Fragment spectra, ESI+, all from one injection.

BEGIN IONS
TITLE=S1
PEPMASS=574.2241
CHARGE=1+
126.0551 140 C6H8NO2+
152.0707 140 C8H10NO2+
164.0704 533
166.0864 350 C9H12NO2+
180.1020 161 C10H14NO2+
279.0977 286 C13H15N2O5+
347.1448 999
462.1894 144
556.2153 277 C26H28F2N7O5+ (loss of H2O)
574.2245 464 precursor
END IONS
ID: Best formula C26H29F2N7O6 as [M+H]+; not identified further. Retention 111 s.

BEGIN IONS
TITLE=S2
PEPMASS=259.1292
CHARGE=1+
70.0660 263 C4H8N+
116.0710 416 C5H10NO2+
152.0707 423 C8H10NO2+
154.0864 225 C8H12NO2+
182.0814 269 C9H12NO3+ (loss of C2H7NO2)
214.1074 603 C10H16NO4+ (loss of CH3NO)
224.0915 229 C11H14NO4+ (loss of H2O + NH3)
242.1014 223
244.1057 233 C10H16N2O5+•
259.1285 999 precursor
END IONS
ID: The ion is C11H19N2O5+. (p = 1.00). Retention 113 s.

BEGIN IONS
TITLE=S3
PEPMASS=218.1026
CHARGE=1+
84.0451 972 C4H6NO+
85.0291 310 C4H5O2+
99.0446 562 C5H7O2+
111.0445 560 C6H7O2+
126.0552 999 C6H8NO2+ (loss of C3H8O3)
138.0550 872 C7H8NO2+ (loss of C2H8O3)
140.0706 345 C7H10NO2+ (loss of C2H6O3)
155.0704 708 C8H11O3+ (loss of CH5NO2)
158.0811 333 C7H12NO3+ (loss of C2H4O2)
173.0810 538 C8H13O4+ (loss of CH3NO)
END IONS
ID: The ion is C9H16NO5+. (p = 1.00). Retention 113 s.

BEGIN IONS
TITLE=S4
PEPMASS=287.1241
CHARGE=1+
70.0659 221 C4H8N+
83.0500 232 C5H7O+
86.0972 196 C5H12N+
98.0606 225 C5H8NO+
110.0602 174 C6H8NO+
111.0443 209 C6H7O2+
121.0286 352 C7H5O2+
126.0554 183 C6H8NO2+
181.0498 234 C9H9O4+
287.1247 999 precursor
END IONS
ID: Ion C12H19N2O6+; neutral C12H18N2O6, RDBE 5; structure open. Retention 115 s.

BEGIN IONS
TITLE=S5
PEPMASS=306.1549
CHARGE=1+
58.0661 435 C3H8N+
84.0452 679 C4H6NO+
87.0449 406 C4H7O2+
98.0605 538 C5H8NO+
99.0446 762 C5H7O2+
116.0710 407 C5H10NO2+
126.0553 602 C6H8NO2+
130.0864 999 C6H12NO2+
138.0550 413 C7H8NO2+
144.0659 472 C6H10NO3+
END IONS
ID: The ion is C13H24NO7+. (p = 0.99). Retention 116 s.

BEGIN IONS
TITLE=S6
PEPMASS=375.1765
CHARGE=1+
244.1045 41 C7H18NO8+
256.1052 48 C11H16N2O5+•
257.1126 48
310.1149 39
311.1234 36
315.1198 35 C13H19N2O7+ (loss of C3H8O)
316.1266 77 C13H20N2O7+•
331.1497 153 C14H23N2O7+ (loss of C2H4O)
360.1528 46 C15H24N2O8+•
375.1761 999 precursor
END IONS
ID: Likely formula C16H26N2O8 ([M+H]+, ion C16H27N2O8+). (p = 0.90). Retention 122 s.

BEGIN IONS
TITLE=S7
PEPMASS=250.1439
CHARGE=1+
74.0607 56 C3H8NO+
84.0451 96 C4H6NO+
110.0605 53 C6H8NO+
126.0551 79 C6H8NO2+
128.0709 101 C6H10NO2+
138.0549 84 C7H8NO2+
160.0970 126 C7H14NO3+ (loss of C7H6)
232.0967 53
232.1350 53
250.1449 999 precursor
END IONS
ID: The ion is C14H20NO3+. (p = 0.92). Retention 123 s.

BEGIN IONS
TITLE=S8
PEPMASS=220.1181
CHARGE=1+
60.0453 810 C2H6NO+
86.0607 506 C4H8NO+
110.0604 596 C6H8NO+
111.0444 372 C6H7O2+
128.0707 983 C6H10NO2+ (loss of C3H8O3)
146.0812 559 C6H12NO3+ (loss of C3H6O2)
170.0813 659 C8H12NO3+ (loss of CH6O2)
175.0156 408
177.0126 388
188.0918 999 C8H14NO4+ (loss of CH4O)
END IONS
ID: Likely formula C9H17NO5 ([M+H]+, ion C9H18NO5+). (p = 0.98). Retention 124 s.

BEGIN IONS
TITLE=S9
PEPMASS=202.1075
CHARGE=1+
72.0816 320 C4H10N+
75.0448 932 C3H7O2+
84.0451 999 C4H6NO+
85.0291 229 C4H5O2+
99.0446 226 C5H7O2+
125.0598 185 C7H9O2+ (loss of C2H7NO2)
126.0552 329 C6H8NO2+ (loss of C3H8O2)
128.0706 225 C6H10NO2+ (loss of C3H6O2)
142.0863 261 C7H12NO2+ (loss of C2H4O2)
202.1073 408 precursor
END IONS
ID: The ion is C9H16NO4+. (p = 1.00). Retention 125 s.

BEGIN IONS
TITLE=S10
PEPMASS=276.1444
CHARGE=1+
58.0661 999 C3H8N+
70.0661 587 C4H8N+
83.0499 744 C5H7O+
84.0451 712 C4H6NO+
85.0288 612 C4H5O2+
88.0763 594 C4H10NO+
97.0652 627 C6H9O+
99.0445 805 C5H7O2+
111.0445 725 C6H7O2+
138.0553 732 C7H8NO2+
END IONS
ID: The ion is C12H22NO6+. (p = 0.97). Retention 126 s.

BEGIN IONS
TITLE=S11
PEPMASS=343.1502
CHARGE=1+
251.1026 27 C12H15N2O4+ (loss of C3H8O3)
253.1185 34 C12H17N2O4+ (loss of C3H6O3)
255.0972 81
282.1211 63 C13H18N2O5+•
283.1287 67 C13H19N2O5+ (loss of C2H4O2)
297.1079 100 C13H17N2O6+ (loss of C2H6O)
297.1444 112 C14H21N2O5+ (loss of CH2O2)
310.1159 65 C14H18N2O6+•
328.1265 84 C14H20N2O7+•
343.1499 999 precursor
END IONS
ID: Likely formula C15H22N2O7 ([M+H]+, ion C15H23N2O7+). (p = 0.98). Retention 126 s.

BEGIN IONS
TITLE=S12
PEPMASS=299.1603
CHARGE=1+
70.0661 45 C4H8N+
138.0551 47 C7H8NO2+
224.1151 76
225.1236 81 C11H17N2O3+ (loss of C3H6O2)
239.1394 70 C12H19N2O3+ (loss of C2H4O2)
252.1104 150 C12H16N2O4+•
253.1189 110 C12H17N2O4+ (loss of C2H6O)
281.1142 53
284.1368 106 C13H20N2O5+•
299.1616 999 precursor
END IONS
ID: Tentative composition C14H23N2O5+. (p = 0.80). Retention 127 s.

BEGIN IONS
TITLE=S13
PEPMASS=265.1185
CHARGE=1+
84.0452 42 C4H6NO+
111.0446 36 C6H7O2+
126.0551 35 C6H8NO2+
128.0707 37 C6H10NO2+
177.1147 58 C11H15NO+•
207.0766 34 C10H11N2O3+ (loss of C3H6O)
221.1294 37 C12H17N2O2+ (loss of CO2)
232.1188 50
247.1076 252 C13H15N2O3+ (loss of H2O)
265.1190 999 precursor
END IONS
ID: Likely formula C13H16N2O4 ([M+H]+, ion C13H17N2O4+). (p = 0.71). Retention 129 s.

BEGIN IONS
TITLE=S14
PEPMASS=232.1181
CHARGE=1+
74.0608 668 C3H8NO+
83.0499 320 C5H7O+
84.0451 999 C4H6NO+
85.0290 321 C4H5O2+
111.0444 352 C6H7O2+
126.0552 956 C6H8NO2+
128.0707 352 C6H10NO2+
130.0864 241 C6H12NO2+
154.0500 223 C7H8NO3+ (loss of C3H10O2)
214.1063 212
END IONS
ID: The ion is C10H18NO5+. (p = 0.99). Retention 130 s.

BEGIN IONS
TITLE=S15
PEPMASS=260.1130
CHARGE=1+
152.0707 228 C8H10NO2+
154.0863 102 C8H12NO2+
160.0969 77 C7H14NO3+
182.0812 119 C9H12NO3+ (loss of C2H6O3)
186.0763 58 C8H12NO4+ (loss of C3H6O2)
200.0915 72 C9H14NO4+ (loss of C2H4O2)
212.0917 58 C10H14NO4+ (loss of CH4O2)
214.1073 305 C10H16NO4+ (loss of CH2O2)
224.0916 110 C11H14NO4+ (loss of 2 H2O)
260.1127 999 precursor
END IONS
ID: Likely formula C11H17NO6 ([M+H]+, ion C11H18NO6+). (p = 0.97). Retention 131 s.

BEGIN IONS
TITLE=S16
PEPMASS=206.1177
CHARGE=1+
74.0608 44 C3H8NO+
85.0292 35 C4H5O2+
88.0764 97 C4H10NO+
98.0606 43 C5H8NO+
111.0445 43 C6H7O2+ (loss of C6H9N)
120.0811 181 C8H10N+ (loss of C4H6O2)
132.1021 65
149.0234 72
174.1127 66
206.1176 999 precursor
END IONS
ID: The ion is C12H16NO2+. (p = 0.96). Retention 132 s.

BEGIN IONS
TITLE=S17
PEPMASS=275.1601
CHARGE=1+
58.0660 145 C3H8N+
74.0610 142 C3H8NO+
84.0451 205 C4H6NO+
84.0815 169 C5H10N+
85.0291 133 C4H5O2+
88.0764 129 C4H10NO+
110.0606 139 C6H8NO+
126.0552 130 C6H8NO2+
141.1022 575 C7H13N2O+
275.1621 999 precursor
END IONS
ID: The ion is C12H23N2O5+. (p = 0.95). Retention 135 s.

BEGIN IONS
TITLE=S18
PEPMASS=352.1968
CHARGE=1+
74.0609 714 C3H8NO+
88.0764 220 C4H10NO+
98.0607 175 C5H8NO+
112.0762 149 C6H10NO+
118.0866 999 C5H12NO2+
132.1020 111 C6H14NO2+
142.0865 134 C7H12NO2+
160.0969 111 C7H14NO3+
174.1125 522 C8H16NO3+
352.1948 329 precursor
END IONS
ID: Likely formula C15H29NO8 ([M+H]+, ion C15H30NO8+). (p = 0.96). Retention 135 s.

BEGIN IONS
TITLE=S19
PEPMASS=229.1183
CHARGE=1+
82.0658 405 C5H8N+
109.0766 219 C6H9N2+
110.0604 999 C6H8NO+
127.0867 416 C6H11N2O+
128.0708 329 C6H10NO2+
151.0865 485 C8H11N2O+ (loss of C2H6O3)
152.0706 387 C8H10NO2+ (loss of C2H7NO2)
169.0972 775 C8H13N2O2+ (loss of C2H4O2)
211.1078 425 C10H15N2O3+ (loss of H2O)
229.1170 423 precursor
END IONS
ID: The ion is C10H17N2O4+. (p = 1.00). Retention 136 s.
Chance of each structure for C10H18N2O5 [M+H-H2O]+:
- CC(=O)NC1C(O)OC(C)C(O)C1NC(C)=O 0.05
- 2,4-diacetamido-2,4,6-trideoxy-altrose, CC(=O)NC1C(C)OC(O)C(NC(C)=O)C1O 0.05
- other 0.90

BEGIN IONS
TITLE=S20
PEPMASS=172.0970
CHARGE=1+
85.0655 160 C5H9O+ (loss of C3H5NO2)
96.0450 728 C5H6NO+ (loss of C3H8O2)
113.0601 614 C6H9O2+ (loss of C2H5NO)
125.9612 237
130.9665 147
148.9771 554
149.9405 250
154.0863 259 C8H12NO2+ (loss of H2O)
155.0702 144 C8H11O3+ (loss of NH3)
172.0968 999 precursor
END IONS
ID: The ion is C8H14NO3+. (p = 0.99). Retention 136 s.

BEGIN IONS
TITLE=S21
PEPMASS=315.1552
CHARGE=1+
70.0660 92 C4H8N+
83.0499 84 C5H7O+
86.0972 50 C5H12N+
98.0606 45 C5H8NO+
111.0444 48 C6H7O2+
227.1032 61 C10H15N2O4+ (loss of C4H8O2)
271.0927 75 C11H15N2O6+ (loss of C3H8)
297.1461 52 C14H21N2O5+ (loss of H2O)
300.1320 57 C13H20N2O6+•
315.1558 999 precursor
END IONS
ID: The ion is C14H23N2O6+. (p = 0.99). Retention 138 s.

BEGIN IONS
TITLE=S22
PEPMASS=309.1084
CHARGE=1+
85.0291 60 C4H5O2+
99.0448 65 C5H7O2+
110.0605 63 C6H8NO+
126.0553 108 C6H8NO2+
127.0508 64 C5H7N2O2+
273.0871 259 C14H13N2O4+ (loss of 2 H2O)
276.1440 76
291.0981 319 C14H15N2O5+ (loss of H2O)
291.1343 206
309.1087 999 precursor
END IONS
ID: The ion is C14H17N2O6+. (p = 0.94). Retention 140 s.

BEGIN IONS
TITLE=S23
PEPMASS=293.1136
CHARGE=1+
74.0608 62 C3H8NO+
85.0291 103 C4H5O2+
99.0447 58 C5H7O2+
116.0713 56 C5H10NO2+
135.0808 61 C9H11O+
231.1125 161
249.1235 409 C13H17N2O3+ (loss of CO2)
275.1039 128 C14H15N2O4+ (loss of H2O)
275.1398 87
293.1147 999 precursor
END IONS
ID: The ion is C14H17N2O5+. (p = 0.99). Retention 144 s.

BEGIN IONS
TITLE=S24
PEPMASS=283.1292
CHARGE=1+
58.0661 119 C3H8N+
83.0500 86 C5H7O+
111.0444 113 C6H7O2+
195.0777 84 C9H11N2O3+ (loss of C4H8O2)
233.0921 107 C12H13N2O3+ (loss of CH6O2)
247.1085 99 C13H15N2O3+ (loss of 2 H2O)
251.1021 79
265.1190 197 C13H17N2O4+ (loss of H2O)
266.1005 90
283.1300 999 precursor
END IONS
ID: The ion is C13H19N2O5+. (p = 0.96). Retention 148 s.

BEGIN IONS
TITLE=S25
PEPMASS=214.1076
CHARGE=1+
80.0502 188 C5H6N+
84.0451 262 C4H6NO+
122.0967 456 C8H12N+ (loss of C2H4O4)
123.0807 766
126.0551 281 C6H8NO2+ (loss of C4H8O2)
150.0916 200 C9H12NO+ (loss of CH2O2 + H2O)
154.0863 205 C8H12NO2+ (loss of C2H4O2)
168.1019 984 C9H14NO2+ (loss of CH2O2)
196.0962 226
214.1060 999 precursor
END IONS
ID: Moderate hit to kainic acid, C=C(C)C1CNC(C(=O)O)C1CC(=O)O; C10H15NO4 as [M+H]+. The formula is firmer than the structure. Retention 149 s.

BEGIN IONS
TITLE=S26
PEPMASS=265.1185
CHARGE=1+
179.0824 51 C9H11N2O2+ (loss of C4H6O2)
191.1179 35 C11H15N2O+ (loss of C2H2O3)
205.0971 61 C11H13N2O2+ (loss of C2H4O2)
206.1179 35 C12H16NO2+ (loss of CHNO2)
219.1129 92 C12H15N2O2+ (loss of CH2O2)
221.1279 49
229.0975 66 C13H13N2O2+ (loss of 2 H2O)
247.1078 271 C13H15N2O3+ (loss of H2O)
248.0905 128
265.1197 999 precursor
END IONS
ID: The ion is C13H17N2O4+. (p = 0.99). Retention 151 s.

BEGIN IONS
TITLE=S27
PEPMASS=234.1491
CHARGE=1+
83.0499 37 C5H7O+
84.0451 29 C4H6NO+
85.0290 27 C4H5O2+
86.0971 152 C5H12N+
99.0446 44 C5H7O2+
100.0762 27 C5H10NO+
101.0601 32 C5H9O2+
111.0445 45 C6H7O2+
184.0967 29
234.1487 999 precursor
END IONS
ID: The ion is C14H20NO2+. (p = 0.99). Retention 152 s.

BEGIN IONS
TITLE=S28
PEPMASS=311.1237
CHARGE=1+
84.0451 296 C4H6NO+
123.0442 175 C7H7O2+
136.0758 907 C8H10NO+
153.1022 206
165.0546 518 C9H9O3+
182.0811 461 C9H12NO3+
293.1135 326
293.1544 203
294.0937 169
311.1251 999 precursor
END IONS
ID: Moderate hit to Glutamyltyrosine, NC(CCC(=O)NC(Cc1ccc(O)cc1)C(=O)O)C(=O)O; C14H18N2O6 as [M+H]+. The formula is firmer than the structure. Retention 154 s.

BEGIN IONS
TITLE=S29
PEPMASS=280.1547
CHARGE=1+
72.0816 137 C4H10N+
134.0963 25 C9H12N+
136.0758 165 C8H10NO+
149.0236 47 C8H5O3+
235.1088 31
261.1228 28
262.1463 27
263.1031 54
263.1398 60
280.1550 999 precursor
END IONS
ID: The ion is C15H22NO4+. (p = 1.00). Retention 155 s.

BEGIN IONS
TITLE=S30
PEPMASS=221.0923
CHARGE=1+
130.0653 172 C9H8N+ (loss of C2H5NO3)
132.0444 101 C8H6NO+ (loss of C3H7NO2)
157.0762 86 C10H9N2+ (loss of CH2O2 + H2O)
158.0601 366 C10H8NO+ (loss of CH5NO2)
175.0867 999 C10H11N2O+ (loss of CH2O2)
176.0898 72
202.1226 44
203.0816 113 C11H11N2O2+ (loss of H2O)
204.0659 47 C11H10NO3+ (loss of NH3)
221.0928 425 precursor
END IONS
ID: Likely formula C11H12N2O3 ([M+H]+, ion C11H13N2O3+). (p = 0.94). Retention 156 s.
Chance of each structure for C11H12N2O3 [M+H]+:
- Oxindolylalanine, NC(CC1C(=O)Nc2ccccc21)C(=O)O 0.37
- O=C(O)C1CC2c3ccccc3NOC2N1 0.04
- 2-(3-amino-2-oxo-3,4-dihydro-1H-quinolin-4-yl)acetic acid, NC1C(=O)Nc2ccccc2C1CC(=O)O 0.04
- O=C(O)C1CC2(O)c3ccccc3NC2N1 0.03
- other 0.52

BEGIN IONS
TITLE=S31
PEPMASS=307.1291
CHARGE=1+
111.0445 55 C6H7O2+
116.0709 103 C5H10NO2+
130.0865 88 C6H12NO2+
214.1073 56 C10H16NO4+ (loss of C5H3NO)
245.1288 73 C14H17N2O2+ (loss of CH2O3)
261.1233 69 C14H17N2O3+ (loss of CH2O2)
276.1449 58
289.1186 336 C15H17N2O4+ (loss of H2O)
289.1544 62
307.1299 999 precursor
END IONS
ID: The ion is C15H19N2O5+. (p = 0.96). Retention 157 s.

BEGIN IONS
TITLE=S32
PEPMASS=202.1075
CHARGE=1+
75.0449 961 C3H7O2+
84.0451 999 C4H6NO+
85.0291 197 C4H5O2+
86.0971 350 C5H12N+
98.0606 205 C5H8NO+
99.0446 224 C5H7O2+
126.0552 287 C6H8NO2+ (loss of C3H8O2)
128.0707 197 C6H10NO2+ (loss of C3H6O2)
142.0863 324 C7H12NO2+ (loss of C2H4O2)
202.1067 432 precursor
END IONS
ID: The ion is C9H16NO4+. (p = 1.00). Retention 159 s.

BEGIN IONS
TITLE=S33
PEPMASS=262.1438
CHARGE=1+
72.0816 139 C4H10N+
84.0451 102 C4H6NO+
86.0972 27 C5H12N+
118.0866 103 C5H12NO2+
126.0550 29 C6H8NO2+
144.0656 53 C6H10NO3+
217.1333 27
245.0933 42
245.1285 41
262.1445 999 precursor
END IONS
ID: The ion is C15H20NO3+. (p = 0.99). Retention 161 s.

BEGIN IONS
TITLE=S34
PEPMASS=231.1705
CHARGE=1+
72.0816 574 C4H10N+
84.0452 156 C4H6NO+
85.0292 168 C4H5O2+
86.0972 999 C5H12N+
99.0446 131 C5H7O2+
126.0552 174 C6H8NO2+
128.0708 66 C6H10NO2+
138.0551 60
154.0500 62
231.1712 78 precursor
END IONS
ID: Likely formula C11H22N2O3 ([M+H]+, ion C11H23N2O3+). Class: Carboxylic acids and derivatives. (p = 0.99). Retention 163 s.

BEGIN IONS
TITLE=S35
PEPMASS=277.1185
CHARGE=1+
84.0449 41 C4H6NO+
99.0447 38 C5H7O2+
138.0550 50 C7H8NO2+
163.0867 40 C9H11N2O+
231.1129 451 C13H15N2O2+ (loss of CH2O2)
232.1326 38
233.1280 47
259.1079 439 C14H15N2O3+ (loss of H2O)
260.1301 87
277.1193 999 precursor
END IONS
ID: The ion is C14H17N2O4+. (p = 1.00). Retention 166 s.

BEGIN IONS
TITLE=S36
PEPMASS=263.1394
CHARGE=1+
84.0451 51 C4H6NO+
111.0445 46 C6H7O2+
126.0554 71 C6H8NO2+
217.0974 38 C12H13N2O2+ (loss of C2H6O)
217.1342 38 C13H17N2O+ (loss of CH2O2)
218.1172 102
245.0932 79
245.1283 106 C14H17N2O2+ (loss of H2O)
246.1123 279 C14H16NO3+ (loss of NH3)
263.1409 999 precursor
END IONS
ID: The ion is C14H19N2O3+. (p = 0.99). Retention 167 s.

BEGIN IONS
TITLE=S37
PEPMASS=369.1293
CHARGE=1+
275.1025 99 C14H15N2O4+ (loss of C2H6O4)
291.0978 113 C14H15N2O5+ (loss of C2H6O3)
305.1125 104 C12H19NO8+•
319.0930 171 C15H15N2O6+ (loss of CH6O2)
323.1245 117 C15H19N2O6+ (loss of CH2O2)
333.1078 162 C16H17N2O6+ (loss of 2 H2O)
337.1040 142 C15H17N2O7+ (loss of CH4O)
351.1189 800 C16H19N2O7+ (loss of H2O)
351.1576 103
369.1294 999 precursor
END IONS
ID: Likely formula C16H20N2O8 ([M+H]+, ion C16H21N2O8+). (p = 0.81). Retention 167 s.

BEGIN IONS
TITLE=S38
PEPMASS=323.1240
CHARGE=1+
71.0500 161 C4H7O+
126.0553 74 C6H8NO2+
138.0551 248 C7H8NO2+
144.0658 67 C6H10NO3+
168.0658 83 C8H10NO3+
261.1243 81 C14H17N2O3+ (loss of CH2O3)
277.1189 77 C14H17N2O4+ (loss of CH2O2)
305.1135 246 C15H17N2O5+ (loss of H2O)
305.1509 90
323.1244 999 precursor
END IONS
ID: Tentative composition C15H19N2O6+. (p = 0.89). Retention 168 s.

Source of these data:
Source given for the study: environmental samples
Material: algae extract 15% in marine DOM
Extract: PPL solid-phase extraction
Method: laboratory 12
Data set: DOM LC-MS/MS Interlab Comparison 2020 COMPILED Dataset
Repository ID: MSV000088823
